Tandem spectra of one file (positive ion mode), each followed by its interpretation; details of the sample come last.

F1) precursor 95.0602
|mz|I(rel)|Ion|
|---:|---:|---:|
|95.0603|100|precursor|
|68.0496|25|C4H6N+ loss of HCN|
|54.0342|22|C3H4N+ loss of C2H3N|
|67.0544|14||
|53.9977|13||
|67.0512|4||
|56.0184|4||
Assignment: Ion formula C5H7N2+; adduct and structure open. (p = 1.00). tR 14.9 min.

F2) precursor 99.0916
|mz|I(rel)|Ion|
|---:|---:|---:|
|82.0651|100|C5H8N+ loss of NH3|
|99.0917|77|precursor|
|56.0498|51|C3H6N+ loss of C2H5N|
|58.0654|33|C3H8N+ loss of C2H3N|
|57.9351|30||
|97.0094|15||
|57.0450|10|C2H5N2+ loss of C3H6|
|58.0289|8||
|88.0041|7||
|51.0821|6||
Assignment: Ion formula C5H11N2+; adduct and structure open. (p = 1.00). tR 16.7 min.

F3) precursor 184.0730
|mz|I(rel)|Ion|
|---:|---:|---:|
|184.0734|100|precursor|
|86.0964|27|C5H12N+ loss of H3PO4|
|124.9999|13|C2H6O4P+ loss of C3H9N|
|60.0810|6|C3H10N+|
|118.9673|2||
|119.9681|2||
|115.9641|2||
|142.9855|2||
|92.0823|1||
Assignment: Ion formula C5H15NO4P+; adduct and structure open. Possibly formed in the source. (p = 1.00). tR 14.1 min.

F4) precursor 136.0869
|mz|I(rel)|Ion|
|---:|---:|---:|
|136.0869|100|precursor|
|95.0603|24|C5H7N2+ loss of C2H3N|
|109.0761|23|C6H9N2+ loss of HCN|
|96.0682|11||
|68.0495|9|C4H6N+ loss of C3H4N2|
|54.0341|5|C3H4N+ loss of C4H6N2|
|109.0105|4||
|119.0606|4|C7H7N2+ loss of NH3|
|123.1583|4||
|128.8307|3||
Assignment: Ion formula C7H10N3+; adduct and structure open. (p = 1.00). tR 15.4 min.

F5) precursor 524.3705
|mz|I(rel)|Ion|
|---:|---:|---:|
|184.0733|100|C5H15NO4P+|
|104.1069|72|C5H14NO+|
|524.3711|34|precursor|
|506.3611|10|C26H53NO6P+ loss of H2O|
|86.0963|6|C5H12N+|
Assignment: [M+H]+ of LPC 18:0, C26H54NO7P (rule-based lipid annotation). tR 17.2 min.

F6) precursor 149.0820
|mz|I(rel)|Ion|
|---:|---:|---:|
|149.0821|100|precursor|
|122.0715|25|C6H8N3+ loss of HCN|
|67.0292|15|C3H3N2+ loss of C4H6N2|
|108.0681|14|C6H8N2+•|
|108.0557|12|C5H6N3+ loss of C2H3N|
|107.0603|11|C6H7N2+ loss of CH2N2|
|140.0817|10||
|81.0448|7|C4H5N2+ loss of C3H4N2|
Assignment: Ion formula C7H9N4+; adduct and structure open. (p = 1.00). tR 16.2 min.

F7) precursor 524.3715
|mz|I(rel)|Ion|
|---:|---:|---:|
|184.0734|100|C5H15NO4P+|
|104.1070|77|C5H14NO+|
|524.3717|29|precursor|
|339.2902|17|C21H39O3+|
|506.3560|10||
|86.0964|6|C5H12N+|
|88.0390|4|C3H6NO2+|
|155.0106|4|C3H8O5P+|
Assignment: [M+H]+ of LPC 18:0, C26H54NO7P (rule-based lipid annotation). tR 18.1 min.

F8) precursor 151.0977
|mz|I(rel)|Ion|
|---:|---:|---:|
|151.0977|100|precursor|
|111.0790|59||
|110.0710|29|C5H8N3+ loss of C2H3N|
|124.0870|16|C6H10N3+ loss of HCN|
|109.0757|12|C6H9N2+ loss of CH2N2|
|134.0712|10|C7H8N3+ loss of NH3|
|95.0857|9||
|92.0807|8||
|68.0496|7|C4H6N+ loss of C3H5N3|
|69.0451|7|C3H5N2+ loss of C4H6N2|
Assignment: Ion formula C7H11N4+; adduct and structure open. (p = 1.00). tR 15.0 min.

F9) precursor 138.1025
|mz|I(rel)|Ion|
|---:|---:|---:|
|138.1024|100|precursor|
|97.0758|18|C5H9N2+ loss of C2H3N|
|56.0498|18|C3H6N+ loss of C4H6N2|
|121.0761|8|C7H9N2+ loss of NH3|
|70.0653|7|C4H8N+ loss of C3H4N2|
|95.0603|6|C5H7N2+ loss of C2H5N|
|82.0652|5|C5H8N+ loss of C2H4N2|
|55.9347|5||
|110.0717|4|C5H8N3+ loss of C2H4|
|56.0133|4||
Assignment: Ion formula C7H12N3+; adduct and structure open. (p = 0.98). tR 14.9 min.

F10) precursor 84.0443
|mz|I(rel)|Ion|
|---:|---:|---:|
|84.0444|100|precursor|
|56.0499|21|C3H6N+ loss of CO|
|75.9200|4||
|77.9501|3||
Assignment: Ion C4H6NO+, likely [M+H]+ of C4H5NO; structure open. (p = 0.90). tR 19.3 min.
Ranked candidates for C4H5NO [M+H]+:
- 3-methylideneazetidin-2-one, C=C1CNC1=O (7%)
- allyl isocyanate, C=CCN=C=O (4%)
- 3-ethenylaziridin-2-one, C=CC1NC1=O (3%)
- something else (86%)

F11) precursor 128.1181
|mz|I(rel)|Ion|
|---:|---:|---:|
|111.0916|100|C6H11N2+ loss of NH3|
|128.1181|27|precursor|
|70.0651|23|C4H8N+ loss of C2H6N2|
|104.9517|7||
|86.9413|4||
Assignment: Ion formula C6H14N3+; adduct and structure open. (p = 1.00). tR 15.0 min.
Ranked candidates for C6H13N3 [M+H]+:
- (2-methyl-1,4,5,6-tetrahydropyrimidin-6-yl)methanamine, CC1=NCCC(CN)N1 (11%)
- 3-(3-aminopropylamino)propanenitrile, N#CCCNCCCN (6%)
- something else (83%)

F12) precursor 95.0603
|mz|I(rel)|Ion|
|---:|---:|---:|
|95.0604|100|precursor|
|54.0342|24|C3H4N+ loss of C2H3N|
|67.0544|23||
|68.0496|21|C4H6N+ loss of HCN|
|55.0545|8|C4H7+ loss of CN2|
|78.0339|6|C5H4N+ loss of NH3|
|93.0703|5||
|53.9978|4||
Assignment: Ion formula C5H7N2+; adduct and structure open. (p = 1.00). tR 14.2 min.

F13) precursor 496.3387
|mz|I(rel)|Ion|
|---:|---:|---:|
|184.0733|100|C5H15NO4P+|
|104.1070|73|C5H14NO+|
|496.3397|34|precursor|
|478.3289|12|C24H49NO6P+ loss of H2O|
|86.0964|7|C5H12N+|
Assignment: [M+H]+ of LPC 16:0, C24H50NO7P (rule-based lipid annotation). tR 14.4 min.

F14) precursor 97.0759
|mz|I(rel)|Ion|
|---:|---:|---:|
|97.0760|100|precursor|
|56.0498|21|C3H6N+ loss of C2H3N|
|70.0652|18|C4H8N+ loss of HCN|
|80.0495|7|C5H6N+ loss of NH3|
|78.9943|4||
|82.0526|3||
|57.0576|2||
|68.0496|2|C4H6N+ loss of CH3N|
|54.0341|2|C3H4N+ loss of C2H5N|
|69.0448|2|C3H5N2+ loss of C2H4|
Assignment: Ion formula C5H9N2+; adduct and structure open. (p = 1.00). tR 15.4 min.

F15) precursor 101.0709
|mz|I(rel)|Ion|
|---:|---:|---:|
|60.0446|100|C2H6NO+ loss of C2H3N|
|59.0606|43|C2H7N2+ loss of C2H2O|
|101.0711|11|precursor|
|56.0498|9|C3H6N+ loss of CH3NO|
|55.0544|3||
Assignment: Ion formula probably C4H9N2O+. (p = 0.69). tR 14.2 min.

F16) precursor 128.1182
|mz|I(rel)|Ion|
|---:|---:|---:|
|111.0917|100|C6H11N2+ loss of NH3|
|128.1182|31|precursor|
|70.0652|28|C4H8N+ loss of C2H6N2|
|77.0417|8||
|105.0733|7||
|82.0651|6|C5H8N+ loss of CH6N2|
|85.0761|4|C4H9N2+ loss of C2H5N|
|93.0367|4||
|84.0810|4||
|92.0801|3||
Assignment: Ion formula C6H14N3+; adduct and structure open. (p = 1.00). tR 14.2 min.

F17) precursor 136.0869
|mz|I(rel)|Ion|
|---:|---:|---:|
|136.0868|100|precursor|
|95.0603|19|C5H7N2+ loss of C2H3N|
|109.0761|17|C6H9N2+ loss of HCN|
|96.0681|12||
|68.0497|9|C4H6N+ loss of C3H4N2|
|109.0105|5||
|54.0341|5|C3H4N+ loss of C4H6N2|
|91.0546|5||
|130.0629|4||
|80.0491|3|C5H6N+ loss of C2H4N2|
Assignment: Ion formula C7H10N3+; adduct and structure open. (p = 1.00). tR 16.0 min.

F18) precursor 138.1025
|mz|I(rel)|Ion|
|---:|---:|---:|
|138.1024|100|precursor|
|97.0762|24|C5H9N2+ loss of C2H3N|
|121.0759|16|C7H9N2+ loss of NH3|
|56.0497|11|C3H6N+ loss of C4H6N2|
|95.0601|10|C5H7N2+ loss of C2H5N|
|128.9502|8||
|83.0603|7|C4H7N2+ loss of C3H5N|
|70.0652|6|C4H8N+ loss of C3H4N2|
|97.0396|4||
|55.9347|4||
Assignment: Ion formula C7H12N3+; adduct and structure open. (p = 0.98). tR 14.2 min.

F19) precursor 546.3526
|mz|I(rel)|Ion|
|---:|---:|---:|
|487.2791|100|C23H45NaO7P+ loss of C3H9N|
|104.1070|96|C5H14NO+|
|546.3528|33|precursor|
|86.0964|15|C5H12N+|
|146.9821|11|C2H5NaO4P+|
|341.3046|6|C21H41O3+|
Assignment: C26H54NO7P, seen as [M+Na]+: LPC 18:0. Branching and the place of the chain on the backbone are not determined. (lysophosphatidylcholine). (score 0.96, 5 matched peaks). tR 18.0 min.

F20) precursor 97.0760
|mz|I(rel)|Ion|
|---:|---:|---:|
|97.0760|100|precursor|
|56.0498|22|C3H6N+ loss of C2H3N|
|70.0652|20|C4H8N+ loss of HCN|
|80.0495|8|C5H6N+ loss of NH3|
|82.0526|4||
|68.0496|3|C4H6N+ loss of CH3N|
|57.0575|2||
|54.0342|2|C3H4N+ loss of C2H5N|
|55.0545|1|C4H7+ loss of CH2N2|
|69.0448|1|C3H5N2+ loss of C2H4|
Assignment: Ion formula C5H9N2+; adduct and structure open. (p = 1.00). tR 14.2 min.

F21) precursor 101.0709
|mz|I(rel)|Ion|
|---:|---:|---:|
|60.0446|100|C2H6NO+ loss of C2H3N|
|59.0606|34|C2H7N2+ loss of C2H2O|
|59.9305|4||
|101.0712|3|precursor|
Assignment: Ion formula C4H9N2O+; adduct and structure open. (p = 1.00). tR 15.0 min.

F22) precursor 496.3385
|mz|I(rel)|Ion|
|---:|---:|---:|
|184.0733|100|C5H15NO4P+|
|104.1070|82|C5H14NO+|
|496.3397|38|precursor|
|478.3299|13|C24H49NO6P+ loss of H2O|
|86.0963|8|C5H12N+|
|92.0794|4||
|313.2727|4||
Assignment: Lipid: LPC 16:0 (C24H50NO7P, [M+H]+). tR 15.4 min.

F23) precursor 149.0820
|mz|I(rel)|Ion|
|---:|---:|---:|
|149.0819|100|precursor|
|122.0711|31|C6H8N3+ loss of HCN|
|108.0557|14|C5H6N3+ loss of C2H3N|
|140.0813|12||
|67.0290|9|C3H3N2+ loss of C4H6N2|
|108.0682|9|C6H8N2+•|
|145.9636|8||
|121.0279|6||
Assignment: Ion formula C7H9N4+; adduct and structure open. (p = 1.00). tR 15.3 min.

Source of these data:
Species: Homo sapiens
Preparation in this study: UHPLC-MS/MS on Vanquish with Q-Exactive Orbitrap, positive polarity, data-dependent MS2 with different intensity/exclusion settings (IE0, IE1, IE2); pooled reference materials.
Sample metadata: extract: lyophilized; method: LC-MS/MS positive, data-dependent MS2 setting IE1; material: stool; treatment: vegan diet
Data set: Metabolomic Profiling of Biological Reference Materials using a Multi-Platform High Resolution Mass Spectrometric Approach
